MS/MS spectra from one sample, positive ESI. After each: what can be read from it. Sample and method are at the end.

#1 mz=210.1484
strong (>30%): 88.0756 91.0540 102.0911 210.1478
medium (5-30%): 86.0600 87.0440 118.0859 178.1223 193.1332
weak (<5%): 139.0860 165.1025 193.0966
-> Peaks explained: 102.0911 C5H12NO+, 91.0540 C7H7+, 88.0756 C4H10NO+. The ion is C12H20NO2+. Class: Benzene and substituted derivatives. Elutes at 60 s.
Ranked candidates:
  2-methoxy-N-(2-phenylmethoxyethyl)ethanamine, COCCNCCOCc1ccccc1 as [M+H]+, p=0.34
  benzyl-bis(2-hydroxyethyl)-methylazanium, C[N+](CCO)(CCO)Cc1ccccc1 as [M]+, p=0.06
  2-[benzyl(2-methoxyethyl)amino]ethanol, COCCN(CCO)Cc1ccccc1 as [M+H]+, p=0.06
  other, p=0.54

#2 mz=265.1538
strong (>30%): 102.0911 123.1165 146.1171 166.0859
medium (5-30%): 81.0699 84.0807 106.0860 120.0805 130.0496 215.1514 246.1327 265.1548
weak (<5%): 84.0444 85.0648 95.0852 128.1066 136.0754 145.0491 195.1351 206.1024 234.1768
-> The ion is C14H21N2O3+. Class: Carboxylic acids and derivatives. Elutes at 98 s.

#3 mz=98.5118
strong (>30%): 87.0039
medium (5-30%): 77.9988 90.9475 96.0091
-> Not annotated. Elutes at 110 s.

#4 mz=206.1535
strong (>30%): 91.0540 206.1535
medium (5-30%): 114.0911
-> Likely formula C13H19NO ([M+H]+, ion C13H20NO+). Elutes at 113 s.

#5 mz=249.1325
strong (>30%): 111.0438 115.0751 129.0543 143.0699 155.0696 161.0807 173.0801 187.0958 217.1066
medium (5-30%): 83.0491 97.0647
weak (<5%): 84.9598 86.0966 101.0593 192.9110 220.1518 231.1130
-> Main product ions: 115.0751 C6H11O2+, 111.0438 C6H7O2+. Likely formula C11H20O6 ([M+H]+, ion C11H21O6+). Elutes at 142 s.
Ranked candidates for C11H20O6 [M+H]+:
  6-O-[2-(2-hydroxyethoxy)ethyl] 1-O-methyl hexanedioate, COC(=O)CCCCC(=O)OCCOCCO (in silico), p=0.13
  O=C(O)CCCCCC(=O)OCCOCCO (in silico), p=0.04
  other, p=0.83

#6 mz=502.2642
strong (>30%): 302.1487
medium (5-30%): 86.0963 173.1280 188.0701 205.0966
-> Fragment formulas: 302.1487 C16H20N3O3+, 205.0966 C11H13N2O2+, 173.1280 C8H17N2O2+. Likely formula C25H35N5O6 ([M+H]+, ion C25H36N5O6+). Elutes at 153 s.
Ranked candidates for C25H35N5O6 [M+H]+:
  CCC(C)C(NC(=O)C(N)CO)C(=O)N1CCCC1C(=O)NC(Cc1c[nH]c2ccccc12)C(=O)O (in silico), p=0.13
  CC(C)CC(NC(=O)C(N)CO)C(=O)N1CCCC1C(=O)NC(Cc1c[nH]c2ccccc12)C(=O)O (in silico), p=0.08
  other, p=0.79

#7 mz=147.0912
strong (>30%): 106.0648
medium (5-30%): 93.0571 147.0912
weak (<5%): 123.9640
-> The ion is C9H11N2+. Elutes at 164 s.

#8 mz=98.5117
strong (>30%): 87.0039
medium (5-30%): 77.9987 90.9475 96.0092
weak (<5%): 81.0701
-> Not annotated. Elutes at 166 s.

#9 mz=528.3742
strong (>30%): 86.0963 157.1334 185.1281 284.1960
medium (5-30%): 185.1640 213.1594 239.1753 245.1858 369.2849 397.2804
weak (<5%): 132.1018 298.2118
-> Likely formula C26H49N5O6 ([M+H]+, ion C26H50N5O6+). Elutes at 172 s.

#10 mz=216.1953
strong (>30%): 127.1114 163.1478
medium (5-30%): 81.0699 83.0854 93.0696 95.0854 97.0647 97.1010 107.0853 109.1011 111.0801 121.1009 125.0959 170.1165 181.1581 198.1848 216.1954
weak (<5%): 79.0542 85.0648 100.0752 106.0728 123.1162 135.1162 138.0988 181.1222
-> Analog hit: 3-hydroxylauric acid | CCCCCCCCCC(O)CC(=O)O | [M+H]+ | delta -0.9840 | +HN -O. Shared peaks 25, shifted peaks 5. Formula C12H25NO2, [M+H]+. The formula is firmer than the structure. Elutes at 190 s.

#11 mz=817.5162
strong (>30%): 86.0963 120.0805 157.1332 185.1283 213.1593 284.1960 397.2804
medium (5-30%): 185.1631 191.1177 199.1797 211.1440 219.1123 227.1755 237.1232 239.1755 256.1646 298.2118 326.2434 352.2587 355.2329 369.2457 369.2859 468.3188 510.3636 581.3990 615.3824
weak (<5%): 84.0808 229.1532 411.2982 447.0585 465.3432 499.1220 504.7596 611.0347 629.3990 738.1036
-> Likely formula C41H68N8O9 ([M+H]+, ion C41H69N8O9+). Class: Polypeptides. Elutes at 195 s.

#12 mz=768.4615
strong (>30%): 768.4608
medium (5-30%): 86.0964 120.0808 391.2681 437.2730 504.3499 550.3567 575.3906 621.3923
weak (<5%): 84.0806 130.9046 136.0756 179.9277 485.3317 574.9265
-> Likely formula C38H63N7O8 ([M+Na]+, ion C38H63N7NaO8+). Class: Polypeptides. This ion alone may not settle the call. Elutes at 197 s.

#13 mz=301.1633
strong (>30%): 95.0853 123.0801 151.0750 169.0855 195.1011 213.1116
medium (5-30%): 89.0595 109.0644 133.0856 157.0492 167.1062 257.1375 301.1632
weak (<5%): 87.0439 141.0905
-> Ion formula probably C15H25O6+. This ion alone may not settle the call. Elutes at 217 s.

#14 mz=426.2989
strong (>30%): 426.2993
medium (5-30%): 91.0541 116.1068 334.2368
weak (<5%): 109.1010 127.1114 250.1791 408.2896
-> Likely formula C27H40NO3 ([M]+, ion C27H40NO3+). Class: Benzene and substituted derivatives. Elutes at 248 s.

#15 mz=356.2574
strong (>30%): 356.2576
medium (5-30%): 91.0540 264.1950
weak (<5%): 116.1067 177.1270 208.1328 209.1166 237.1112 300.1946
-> Main product ions: 300.1946 C19H26NO2+, 264.1950 C16H26NO2+, 91.0540 C7H7+. Ion formula probably C23H34NO2+. Elutes at 250 s.
Ranked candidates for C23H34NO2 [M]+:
  CC(C)(C)c1ccc(OCCOCC[N+](C)(C)Cc2ccccc2)cc1, p=0.19
  other, p=0.81

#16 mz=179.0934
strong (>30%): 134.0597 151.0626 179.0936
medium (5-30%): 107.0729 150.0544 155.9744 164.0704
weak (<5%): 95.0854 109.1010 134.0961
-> Not annotated. Elutes at 257 s.

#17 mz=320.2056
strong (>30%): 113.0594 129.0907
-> The ion is C15H30NO6+. Elutes at 265 s.

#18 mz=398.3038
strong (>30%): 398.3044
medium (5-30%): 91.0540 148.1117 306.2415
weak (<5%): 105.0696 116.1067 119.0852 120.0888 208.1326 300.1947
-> The ion is C26H40NO2+. Class: Benzene and substituted derivatives. Elutes at 268 s.

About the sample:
Organism or sample type: Homo sapiens
Instrument: Q Exactive
Study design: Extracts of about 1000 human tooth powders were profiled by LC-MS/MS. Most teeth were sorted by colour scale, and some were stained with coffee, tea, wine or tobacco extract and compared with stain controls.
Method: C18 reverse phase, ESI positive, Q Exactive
Clinical group: no disease reported
Material: tooth powder
Extract: methanol-water (1:1)
Dataset: phase2 1000 teeth
